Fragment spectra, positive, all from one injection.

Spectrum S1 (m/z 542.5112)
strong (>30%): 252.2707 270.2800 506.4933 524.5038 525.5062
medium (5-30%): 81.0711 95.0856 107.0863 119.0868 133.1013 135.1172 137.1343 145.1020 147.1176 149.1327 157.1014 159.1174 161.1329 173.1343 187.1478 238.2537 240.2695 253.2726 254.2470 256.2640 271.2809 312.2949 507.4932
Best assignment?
Ion C33H68NO4+, likely [M+H]+ of C33H67NO4; structure open. (p = 0.93). It comes off at 8.8 min.
Peak assignments: 81.0711 = C6H9+ | 95.0856 = C7H11+ | 107.0863 = C8H11+ | 119.0868 = C9H11+ | 133.1013 = C10H13+ | 145.1020 = C11H13+ | 147.1176 = C11H15+ | 149.1327 = C11H17+ | 157.1014 = C12H13+ | 159.1174 = C12H15+ | 161.1329 = C12H17+ | 173.1343 = C13H17+ | 187.1478 = C14H19+ | 238.2537 = C16H32N+ | 240.2695 = C16H34N+ | 252.2707 = C17H34N+ | 254.2470 = C16H32NO+ | 256.2640 = C16H34NO+ | 270.2800 = C17H36NO+ | 506.4933 = C33H64NO2+ loss of 2 H2O | 524.5038 = C33H66NO3+ loss of H2O

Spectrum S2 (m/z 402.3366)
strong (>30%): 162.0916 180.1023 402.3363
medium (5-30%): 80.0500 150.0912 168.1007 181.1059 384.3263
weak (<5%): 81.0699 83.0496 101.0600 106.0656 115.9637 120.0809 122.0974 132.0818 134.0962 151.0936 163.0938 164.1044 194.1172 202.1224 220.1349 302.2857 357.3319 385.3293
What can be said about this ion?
Ion C26H44NO2+, likely [M+H]+ of C26H43NO2; structure open. (p = 0.72). It comes off at 7.6 min.
Peak assignments: 80.0500 = C5H6N+ | 81.0699 = C6H9+ | 83.0496 = C5H7O+ | 101.0600 = C5H9O2+ | 106.0656 = C7H8N+ | 120.0809 = C8H10N+ | 122.0974 = C8H12N+ | 132.0818 = C9H10N+ | 134.0962 = C9H12N+ | 150.0912 = C9H12NO+ | 162.0916 = C10H12NO+ | 180.1023 = C10H14NO2+ | 194.1172 = C11H16NO2+ | 202.1224 = C13H16NO+ | 220.1349 = C13H18NO2+ | 302.2857 = C21H36N+ | 384.3263 = C26H42NO+ loss of H2O | 402.3363 = C26H44NO2+ (precursor)

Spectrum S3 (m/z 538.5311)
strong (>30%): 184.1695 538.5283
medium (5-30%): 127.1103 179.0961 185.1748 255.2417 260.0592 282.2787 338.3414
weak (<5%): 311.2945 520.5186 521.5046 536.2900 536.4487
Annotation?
Ion C33H68N3O2+, likely [M+H]+ of C33H67N3O2; structure open. (p = 0.91). It comes off at 7.8 min.
Chance of each structure for C33H67N3O2 [M+H]+: CCCCCCCCCCCCCCCCCC(=O)NCCCCNCCCNC(=O)CCCCCCC (in silico), p=18% | something else, p=82%
Peak assignments: 184.1695 = C11H22NO+ | 282.2787 = C18H36NO+ | 311.2945 = C20H39O2+ | 338.3414 = C22H44NO+ | 520.5186 = C33H66N3O+ loss of H2O | 521.5046 = C33H65N2O2+ loss of NH3 | 538.5283 = C33H68N3O2+ (precursor)

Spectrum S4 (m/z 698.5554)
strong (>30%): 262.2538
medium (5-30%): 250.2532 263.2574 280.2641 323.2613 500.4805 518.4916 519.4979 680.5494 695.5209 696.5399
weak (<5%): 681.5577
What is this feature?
Ion C40H76NO8+, likely [M+H]+ of C40H75NO8; structure open. (p = 0.95). It comes off at 8.4 min.
Peak assignments: 250.2532 = C17H32N+ | 262.2538 = C18H32N+ | 280.2641 = C18H34NO+ | 518.4916 = C34H64NO2+ | 680.5494 = C40H74NO7+ loss of H2O

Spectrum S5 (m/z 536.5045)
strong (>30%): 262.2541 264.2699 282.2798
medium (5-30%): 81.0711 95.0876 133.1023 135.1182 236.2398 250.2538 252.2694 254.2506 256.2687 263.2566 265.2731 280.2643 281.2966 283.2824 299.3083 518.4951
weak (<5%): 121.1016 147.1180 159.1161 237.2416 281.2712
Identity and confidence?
Cer 34:2;O2, C34H65NO3, [M+H]+; ceramide by its class-specific fragments. It comes off at 9.1 min.
Peak assignments: 81.0711 = C6H9+ | 133.1023 = C10H13+ | 147.1180 = C11H15+ | 159.1161 = C12H15+ | 236.2398 = C16H30N+ | 250.2538 = C17H32N+ | 252.2694 = C17H34N+ | 254.2506 = C16H32NO+ | 262.2541 = C18H32N+ | 264.2699 = C18H34N+ | 280.2643 = C18H34NO+ | 282.2798 = C18H36NO+ | 518.4951 = C34H64NO2+ loss of H2O

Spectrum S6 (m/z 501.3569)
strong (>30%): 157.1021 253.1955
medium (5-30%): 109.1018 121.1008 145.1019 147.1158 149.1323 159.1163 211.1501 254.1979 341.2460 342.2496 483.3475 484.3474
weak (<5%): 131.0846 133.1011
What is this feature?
Ion C31H49O5+, likely [M+H]+ of C31H48O5; structure open. (p = 0.92). It comes off at 7.6 min.
Peak assignments: 109.1018 = C8H13+ | 133.1011 = C10H13+ | 145.1019 = C11H13+ | 149.1323 = C11H17+ | 157.1021 = C12H13+ | 159.1163 = C12H15+ | 211.1501 = C16H19+ | 253.1955 = C19H25+ | 341.2460 = C23H33O2+ | 483.3475 = C31H47O4+ loss of H2O

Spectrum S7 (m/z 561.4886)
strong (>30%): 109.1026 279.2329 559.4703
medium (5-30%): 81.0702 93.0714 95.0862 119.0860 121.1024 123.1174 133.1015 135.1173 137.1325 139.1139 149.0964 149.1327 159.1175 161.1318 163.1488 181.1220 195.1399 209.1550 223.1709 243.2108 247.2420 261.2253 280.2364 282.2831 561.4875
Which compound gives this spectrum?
Composition C36H65O4+; not identified further. Likely class: Fatty Acyls. (p = 1.00). It comes off at 8.7 min.
Peak assignments: 81.0702 = C6H9+ | 93.0714 = C7H9+ | 95.0862 = C7H11+ | 109.1026 = C8H13+ | 119.0860 = C9H11+ | 123.1174 = C9H15+ | 133.1015 = C10H13+ | 137.1325 = C10H17+ | 149.0964 = C10H13O+ | 149.1327 = C11H17+ | 159.1175 = C12H15+ | 161.1318 = C12H17+ | 163.1488 = C12H19+ | 181.1220 = C11H17O2+ | 195.1399 = C12H19O2+ | 209.1550 = C13H21O2+ | 223.1709 = C14H23O2+ | 243.2108 = C18H27+ | 247.2420 = C18H31+ | 279.2329 = C18H31O2+ | 561.4875 = C36H65O4+ (precursor)

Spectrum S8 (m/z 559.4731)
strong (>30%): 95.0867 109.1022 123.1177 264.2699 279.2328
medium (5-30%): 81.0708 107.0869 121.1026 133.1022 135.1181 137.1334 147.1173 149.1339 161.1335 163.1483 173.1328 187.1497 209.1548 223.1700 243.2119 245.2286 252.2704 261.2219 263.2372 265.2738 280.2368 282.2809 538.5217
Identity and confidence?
Composition C36H63O4+; not identified further. (p = 0.91). It comes off at 9.2 min.
Peak assignments: 81.0708 = C6H9+ | 95.0867 = C7H11+ | 107.0869 = C8H11+ | 109.1022 = C8H13+ | 123.1177 = C9H15+ | 133.1022 = C10H13+ | 137.1334 = C10H17+ | 147.1173 = C11H15+ | 149.1339 = C11H17+ | 161.1335 = C12H17+ | 163.1483 = C12H19+ | 173.1328 = C13H17+ | 187.1497 = C14H19+ | 209.1548 = C13H21O2+ | 223.1700 = C14H23O2+ | 243.2119 = C18H27+ | 245.2286 = C18H29+ | 261.2219 = C18H29O+ | 263.2372 = C18H31O+ | 279.2328 = C18H31O2+

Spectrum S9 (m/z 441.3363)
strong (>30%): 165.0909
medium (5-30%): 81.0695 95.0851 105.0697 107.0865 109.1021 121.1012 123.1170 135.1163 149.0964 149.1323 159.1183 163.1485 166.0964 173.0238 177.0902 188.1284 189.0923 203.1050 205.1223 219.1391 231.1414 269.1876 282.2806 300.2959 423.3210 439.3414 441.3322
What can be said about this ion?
Composition C29H45O3+; not identified further. (p = 1.00). It comes off at 7.7 min.
Chance of each structure for C29H44O3 [M+H]+: Vatiquinone, CC(C)=CCCC(C)=CCCC(C)=CCCC(C)(O)CCC1=C(C)C(=O)C(C)=C(C)C1=O, p=47% | 13'-hydroxy-alpha-tocotrienol, CC(=CCCC(C)=CCCC(C)=CCCC1(C)CCc2c(C)c(O)c(C)c(C)c2O1)CO, p=8% | CC(C)=CCCC(C)=CCCC(C)=CCCC1(C)CCc2c(CO)c(O)c(C)c(C)c2O1, p=5% | something else, p=40%
Peak assignments: 81.0695 = C6H9+ | 95.0851 = C7H11+ | 105.0697 = C8H9+ | 107.0865 = C8H11+ | 109.1021 = C8H13+ | 123.1170 = C9H15+ | 149.0964 = C10H13O+ | 149.1323 = C11H17+ | 159.1183 = C12H15+ | 163.1485 = C12H19+ | 165.0909 = C10H13O2+ | 177.0902 = C11H13O2+ | 189.0923 = C12H13O2+ | 205.1223 = C13H17O2+ | 219.1391 = C14H19O2+

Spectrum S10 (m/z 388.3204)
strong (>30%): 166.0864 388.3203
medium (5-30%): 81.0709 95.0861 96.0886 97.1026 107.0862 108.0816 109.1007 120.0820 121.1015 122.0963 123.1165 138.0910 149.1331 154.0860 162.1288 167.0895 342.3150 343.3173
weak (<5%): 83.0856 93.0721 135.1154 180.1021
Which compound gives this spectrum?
Best ion formula, uncertain: C25H42NO2+. (p = 0.80). It comes off at 7.6 min.
Peak assignments: 81.0709 = C6H9+ | 83.0856 = C6H11+ | 95.0861 = C7H11+ | 97.1026 = C7H13+ | 107.0862 = C8H11+ | 108.0816 = C7H10N+ | 109.1007 = C8H13+ | 120.0820 = C8H10N+ | 122.0963 = C8H12N+ | 123.1165 = C9H15+ | 138.0910 = C8H12NO+ | 149.1331 = C11H17+ | 154.0860 = C8H12NO2+ | 162.1288 = C11H16N+ | 166.0864 = C9H12NO2+ | 180.1021 = C10H14NO2+ | 342.3150 = C24H40N+ loss of CH2O2 | 388.3203 = C25H42NO2+ (precursor)

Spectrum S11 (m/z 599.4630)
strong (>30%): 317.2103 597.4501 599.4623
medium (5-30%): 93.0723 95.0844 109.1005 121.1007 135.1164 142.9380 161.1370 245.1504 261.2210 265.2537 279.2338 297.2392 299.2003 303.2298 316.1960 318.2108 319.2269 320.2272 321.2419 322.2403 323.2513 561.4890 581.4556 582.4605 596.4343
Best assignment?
Ion C33H63N2O7+; neutral C33H62N2O7, RDBE 4; structure open. It comes off at 8.3 min.
Peak assignments: 109.1005 = C8H13+ | 245.1504 = C11H21N2O4+ | 261.2210 = C18H29O+ | 265.2537 = C18H33O+ | 279.2338 = C18H31O2+ | 299.2003 = C20H27O2+ | 303.2298 = C15H31N2O4+ | 319.2269 = C20H31O3+ | 322.2403 = C19H32NO3+ | 323.2513 = C22H31N2+ | 581.4556 = C33H61N2O6+ loss of H2O | 599.4623 = C33H63N2O7+ (precursor)

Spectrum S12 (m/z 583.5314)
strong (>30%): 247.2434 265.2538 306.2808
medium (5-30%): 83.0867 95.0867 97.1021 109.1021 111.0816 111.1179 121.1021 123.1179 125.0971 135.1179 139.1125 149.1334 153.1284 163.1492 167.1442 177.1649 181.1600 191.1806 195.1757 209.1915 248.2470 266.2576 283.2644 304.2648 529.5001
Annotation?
Ion C36H71O5+, likely [M+H]+ of C36H70O5; structure open. (p = 0.91). It comes off at 9.3 min.
Chance of each structure for C36H70O5 [M+H]+: 12-(12-hydroxyoctadecanoyloxy)octadecanoic acid, CCCCCCC(O)CCCCCCCCCCC(=O)OC(CCCCCC)CCCCCCCCCCC(=O)O, p=13% | 12-(7-hydroxyoctadecanoyloxy)octadecanoic acid, CCCCCCCCCCCC(O)CCCCCC(=O)OC(CCCCCC)CCCCCCCCCCC(=O)O, p=6% | something else, p=81%
Peak assignments: 83.0867 = C6H11+ | 95.0867 = C7H11+ | 97.1021 = C7H13+ | 109.1021 = C8H13+ | 111.0816 = C7H11O+ | 111.1179 = C8H15+ | 123.1179 = C9H15+ | 125.0971 = C8H13O+ | 139.1125 = C9H15O+ | 149.1334 = C11H17+ | 153.1284 = C10H17O+ | 163.1492 = C12H19+ | 167.1442 = C11H19O+ | 177.1649 = C13H21+ | 181.1600 = C12H21O+ | 191.1806 = C14H23+ | 195.1757 = C13H23O+ | 209.1915 = C14H25O+ | 247.2434 = C18H31+ | 265.2538 = C18H33O+ | 283.2644 = C18H35O2+ | 529.5001 = C36H65O2+ loss of 3 H2O

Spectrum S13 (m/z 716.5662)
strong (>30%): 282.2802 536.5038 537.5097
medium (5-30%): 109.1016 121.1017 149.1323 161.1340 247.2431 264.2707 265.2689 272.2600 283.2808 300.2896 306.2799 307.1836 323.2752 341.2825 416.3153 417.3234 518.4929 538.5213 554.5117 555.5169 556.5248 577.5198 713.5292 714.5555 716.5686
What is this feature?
Ion C40H78NO9+, likely [M+H]+ of C40H77NO9; structure open. Likely class: Sphingolipids. (p = 0.94). It comes off at 8.3 min.
Peak assignments: 109.1016 = C8H13+ | 149.1323 = C11H17+ | 161.1340 = C12H17+ | 247.2431 = C18H31+ | 264.2707 = C18H34N+ | 272.2600 = C16H34NO2+ | 282.2802 = C18H36NO+ | 300.2896 = C18H38NO2+ | 306.2799 = C20H36NO+ | 323.2752 = C24H35+ | 341.2825 = C24H37O+ | 417.3234 = C23H45O6+ | 518.4929 = C34H64NO2+ | 536.5038 = C34H66NO3+ | 538.5213 = C34H68NO3+ | 554.5117 = C34H68NO4+ | 555.5169 = C38H67O2+ | 577.5198 = C37H69O4+ | 716.5686 = C40H78NO9+ (precursor)

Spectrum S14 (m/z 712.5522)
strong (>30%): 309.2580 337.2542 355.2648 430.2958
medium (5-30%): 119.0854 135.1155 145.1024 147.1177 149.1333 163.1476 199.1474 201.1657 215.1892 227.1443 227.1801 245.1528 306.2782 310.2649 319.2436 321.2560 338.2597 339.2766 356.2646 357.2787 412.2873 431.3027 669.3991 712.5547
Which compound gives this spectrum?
Ion C44H74NO6+, likely [M+H]+ of C44H73NO6; structure open. Likely class: Steroids and steroid derivatives. (p = 0.91). It comes off at 9.1 min.
Chance of each structure for C44H73NO6 [M+H]+: CCCCCCCCC=CCCCCCCCC(=O)OC1CCC2(C)C(CCC3C2CC(=O)C2(C)C(C(C)CCC(=O)NCC(=O)O)CCC32)C1 (in silico), p=16% | something else, p=84%
Peak assignments: 119.0854 = C9H11+ | 145.1024 = C11H13+ | 147.1177 = C11H15+ | 149.1333 = C11H17+ | 163.1476 = C12H19+ | 199.1474 = C15H19+ | 201.1657 = C15H21+ | 227.1443 = C16H19O+ | 227.1801 = C17H23+ | 245.1528 = C16H21O2+ | 306.2782 = C20H36NO+ | 309.2580 = C23H33+ | 319.2436 = C24H31+ | 337.2542 = C24H33O+ | 355.2648 = C24H35O2+ | 357.2787 = C24H37O2+ | 412.2873 = C26H38NO3+ | 430.2958 = C26H40NO4+ | 712.5547 = C44H74NO6+ (precursor)

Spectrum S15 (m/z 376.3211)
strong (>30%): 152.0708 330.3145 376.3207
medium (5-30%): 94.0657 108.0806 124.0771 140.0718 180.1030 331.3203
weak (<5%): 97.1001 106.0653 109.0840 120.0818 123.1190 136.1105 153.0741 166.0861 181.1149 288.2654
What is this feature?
Ion C24H42NO2+, likely [M+H]+ of C24H41NO2; structure open. (p = 0.94). It comes off at 7.8 min.
Chance of each structure for C24H41NO2 [M+H]+: 2-[4-(hexadecylamino)phenyl]acetic acid, CCCCCCCCCCCCCCCCNc1ccc(CC(=O)O)cc1, p=12% | something else, p=88%
Peak assignments: 94.0657 = C6H8N+ | 106.0653 = C7H8N+ | 108.0806 = C7H10N+ | 120.0818 = C8H10N+ | 124.0771 = C7H10NO+ | 140.0718 = C7H10NO2+ | 152.0708 = C8H10NO2+ | 166.0861 = C9H12NO2+ | 180.1030 = C10H14NO2+ | 330.3145 = C23H40N+ loss of CH2O2 | 376.3207 = C24H42NO2+ (precursor)

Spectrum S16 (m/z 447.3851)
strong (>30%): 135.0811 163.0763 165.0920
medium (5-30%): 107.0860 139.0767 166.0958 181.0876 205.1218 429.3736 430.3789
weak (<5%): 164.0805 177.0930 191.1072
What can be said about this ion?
Composition C29H51O3+; not identified further. (p = 1.00). It comes off at 9.2 min.
Peak assignments: 107.0860 = C8H11+ | 135.0811 = C9H11O+ | 139.0767 = C8H11O2+ | 163.0763 = C10H11O2+ | 165.0920 = C10H13O2+ | 177.0930 = C11H13O2+ | 181.0876 = C10H13O3+ | 191.1072 = C12H15O2+ | 205.1218 = C13H17O2+ | 429.3736 = C29H49O2+ loss of H2O

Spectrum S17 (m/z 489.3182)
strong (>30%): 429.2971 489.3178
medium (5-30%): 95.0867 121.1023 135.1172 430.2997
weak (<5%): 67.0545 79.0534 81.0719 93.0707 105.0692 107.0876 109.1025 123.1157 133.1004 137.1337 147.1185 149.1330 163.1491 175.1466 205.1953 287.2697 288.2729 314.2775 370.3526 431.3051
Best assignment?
Ion C27H46NaO6+, likely [M+Na]+ of C27H46O6; structure open. (p = 0.94). It comes off at 7.7 min.
Chance of each structure for C27H46O6 [M+Na]+: CC(=O)OCCC(CCCC1(C)C(C)CCC2(C)C(COC(C)=O)CCCC12)COC(C)=O (in silico), p=11% | CC(=O)OCCC(C)CCC1(C)C(C)C(OC(C)=O)C(OC(C)=O)C2C(C)(C)CCCC21C (in silico), p=5% | something else, p=84%
Peak assignments: 67.0545 = C5H7+ | 93.0707 = C7H9+ | 95.0867 = C7H11+ | 105.0692 = C8H9+ | 109.1025 = C8H13+ | 137.1337 = C10H17+ | 147.1185 = C11H15+ | 149.1330 = C11H17+ | 163.1491 = C12H19+ | 205.1953 = C15H25+ | 429.2971 = C25H42NaO4+ loss of C2H4O2 | 489.3178 = C27H46NaO6+ (precursor)

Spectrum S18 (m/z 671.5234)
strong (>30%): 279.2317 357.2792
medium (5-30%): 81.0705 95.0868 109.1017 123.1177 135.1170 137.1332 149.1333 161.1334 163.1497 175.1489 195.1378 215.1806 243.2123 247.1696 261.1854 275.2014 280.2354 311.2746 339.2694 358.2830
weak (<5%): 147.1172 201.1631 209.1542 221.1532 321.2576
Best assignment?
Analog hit: *OC1CCC2(C)C(C1)CC(O)C1C2CC(O)C2(C)C(C(C)CCC(=O)O)CCC12 with * = one 18:3 acyl chain | [M+H]+ | delta +2.0157 | +H2. Formula C42H70O6, [M+H]+. Most simply two more hydrogens (a reduced form), position undetermined. Treat the relationship as a lead only. It comes off at 8.0 min.
Peak assignments: 147.1172 = C11H15+ | 149.1333 = C11H17+ | 161.1334 = C12H17+ | 163.1497 = C12H19+ | 175.1489 = C13H19+ | 195.1378 = C12H19O2+ | 201.1631 = C15H21+ | 209.1542 = C13H21O2+ | 215.1806 = C16H23+ | 221.1532 = C14H21O2+ | 243.2123 = C18H27+ | 247.1696 = C16H23O2+ | 261.1854 = C17H25O2+ | 275.2014 = C18H27O2+ | 279.2317 = C18H31O2+ | 321.2576 = C24H33+ | 339.2694 = C24H35O+ | 357.2792 = C24H37O2+

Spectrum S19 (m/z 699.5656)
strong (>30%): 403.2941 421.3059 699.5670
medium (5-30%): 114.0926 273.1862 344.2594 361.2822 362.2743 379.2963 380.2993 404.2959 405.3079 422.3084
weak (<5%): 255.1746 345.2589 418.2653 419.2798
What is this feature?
No annotation. It comes off at 7.3 min.

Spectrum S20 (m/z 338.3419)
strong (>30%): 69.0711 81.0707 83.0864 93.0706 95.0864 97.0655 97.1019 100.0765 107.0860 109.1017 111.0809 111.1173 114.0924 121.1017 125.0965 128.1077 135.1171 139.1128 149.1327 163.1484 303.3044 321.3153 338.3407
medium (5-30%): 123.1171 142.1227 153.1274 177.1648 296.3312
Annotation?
Composition C22H44NO+; not identified further. Likely class: Fatty Acyls. (p = 1.00). It comes off at 7.9 min.
Peak assignments: 69.0711 = C5H9+ | 81.0707 = C6H9+ | 83.0864 = C6H11+ | 93.0706 = C7H9+ | 95.0864 = C7H11+ | 97.0655 = C6H9O+ | 97.1019 = C7H13+ | 100.0765 = C5H10NO+ | 107.0860 = C8H11+ | 109.1017 = C8H13+ | 111.0809 = C7H11O+ | 111.1173 = C8H15+ | 114.0924 = C6H12NO+ | 123.1171 = C9H15+ | 125.0965 = C8H13O+ | 128.1077 = C7H14NO+ | 139.1128 = C9H15O+ | 142.1227 = C8H16NO+ | 149.1327 = C11H17+ | 153.1274 = C10H17O+ | 163.1484 = C12H19+ | 177.1648 = C13H21+ | 296.3312 = C20H42N+ loss of C2H2O | 303.3044 = C22H39+ loss of H2O + NH3 | 321.3153 = C22H41O+ loss of NH3 | 338.3407 = C22H44NO+ (precursor)

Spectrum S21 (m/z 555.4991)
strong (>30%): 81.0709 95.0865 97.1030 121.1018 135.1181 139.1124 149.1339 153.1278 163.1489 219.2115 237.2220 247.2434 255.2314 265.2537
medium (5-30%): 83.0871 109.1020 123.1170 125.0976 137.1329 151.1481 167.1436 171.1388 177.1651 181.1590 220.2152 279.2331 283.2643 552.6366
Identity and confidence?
Ion C34H67O5+, likely [M+H]+ of C34H66O5; structure open. (p = 0.95). It comes off at 8.8 min.
Peak assignments: 81.0709 = C6H9+ | 83.0871 = C6H11+ | 95.0865 = C7H11+ | 109.1020 = C8H13+ | 123.1170 = C9H15+ | 125.0976 = C8H13O+ | 137.1329 = C10H17+ | 139.1124 = C9H15O+ | 149.1339 = C11H17+ | 151.1481 = C11H19+ | 153.1278 = C10H17O+ | 163.1489 = C12H19+ | 167.1436 = C11H19O+ | 171.1388 = C10H19O2+ | 177.1651 = C13H21+ | 181.1590 = C12H21O+ | 219.2115 = C16H27+ | 237.2220 = C16H29O+ | 247.2434 = C18H31+ | 255.2314 = C16H31O2+ | 265.2537 = C18H33O+ | 279.2331 = C18H31O2+ | 283.2643 = C18H35O2+

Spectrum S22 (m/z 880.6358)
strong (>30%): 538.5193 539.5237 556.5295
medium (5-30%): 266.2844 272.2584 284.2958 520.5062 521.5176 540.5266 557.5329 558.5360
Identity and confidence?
No annotation. It comes off at 8.4 min.
